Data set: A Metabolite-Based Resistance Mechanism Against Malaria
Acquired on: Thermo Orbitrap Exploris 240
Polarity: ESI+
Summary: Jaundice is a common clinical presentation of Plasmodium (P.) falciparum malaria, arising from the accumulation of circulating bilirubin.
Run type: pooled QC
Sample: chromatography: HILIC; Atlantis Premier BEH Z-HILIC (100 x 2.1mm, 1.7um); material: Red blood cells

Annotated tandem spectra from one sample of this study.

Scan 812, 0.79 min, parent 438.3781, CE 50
57.070   32 = C4H9+, 71.086   27 = C5H11+, 89.060   100, 94.980   20, 133.086   37, 335.977   23, 371.875   26, 392.214   23, 402.450   23
Assignment: Likely formula C23H48O6 ([M+NH4]+, ion C23H52NO6+). Likely class: Organooxygen compounds.
Structure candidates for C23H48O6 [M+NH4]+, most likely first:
  0.28 2-[2-[2-[2-(2-tridecoxyethoxy)ethoxy]ethoxy]ethoxy]ethanol, CCCCCCCCCCCCCOCCOCCOCCOCCOCCO
  0.72 something else

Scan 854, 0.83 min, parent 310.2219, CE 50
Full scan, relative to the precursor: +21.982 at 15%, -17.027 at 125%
59.046   15, 59.049   100 = C3H7O+, 60.052   25, 101.060   24 = C5H9O2+
Assignment: Composition C14H32NO6+; not identified further.

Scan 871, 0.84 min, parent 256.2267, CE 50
59.946   41, 60.081   100 = C3H10N+, 83.085   48 = C6H11+, 95.086   51 = C7H11+, 224.094   42
Assignment: Composition C15H30NO2+; not identified further.

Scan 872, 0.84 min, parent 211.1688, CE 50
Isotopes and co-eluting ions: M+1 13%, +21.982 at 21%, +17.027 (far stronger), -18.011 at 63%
55.054   78 = C4H7+, 67.054   67 = C5H7+, 69.070   52 = C5H9+, 71.049   41 = C4H7O+, 81.070   100 = C6H9+, 83.086   51 = C6H11+, 91.054   54 = C7H7+, 95.085   93 = C7H11+, 98.984   48, 107.086   49 = C8H11+, 109.101   91 = C8H13+
Assignment: Composition C13H23O2+; not identified further.

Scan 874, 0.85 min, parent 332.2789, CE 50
58.065   37, 91.054   100 = C7H7+, 240.268   25 = C16H34N+ loss of C2H4O4
Assignment: Composition C18H38NO4+; not identified further.

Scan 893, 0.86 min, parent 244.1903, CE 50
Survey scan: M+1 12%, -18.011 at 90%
55.054   44 = C4H7+, 67.054   52 = C5H7+, 69.070   46 = C5H9+, 81.070   44 = C6H9+, 83.086   100 = C6H11+, 95.085   33 = C7H11+, 97.101   34 = C7H13+, 107.086   47 = C8H11+, 135.062   29, 180.176   44, 226.182   94
Assignment: Composition C13H26NO3+; not identified further.

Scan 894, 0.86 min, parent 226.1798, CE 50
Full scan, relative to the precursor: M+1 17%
55.054   100 = C4H7+, 57.070   21 = C4H9+, 67.054   53 = C5H7+, 69.070   61 = C5H9+, 79.054   35 = C6H7+, 81.070   81 = C6H9+, 83.086   78 = C6H11+, 93.070   39 = C7H9+, 95.086   73 = C7H11+, 97.101   42 = C7H13+, 107.086   42 = C8H11+, 121.101   29 = C9H13+, 152.070   86, 163.148   43 = C12H19+ loss of CH5NO2, 166.086   32, 180.175   69 = C12H22N+ loss of CH2O2, 194.082   38, 226.180   49 = C13H24NO2+ (precursor)
Assignment: Composition C13H24NO2+; not identified further.

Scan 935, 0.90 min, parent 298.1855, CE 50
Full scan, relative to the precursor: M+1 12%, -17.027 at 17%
65.985   5, 76.111   6, 87.044   100 = C4H7O2+, 89.060   11 = C4H9O2+, 131.071   5 = C6H11O3+
Assignment: Composition C12H28NO7+; not identified further.
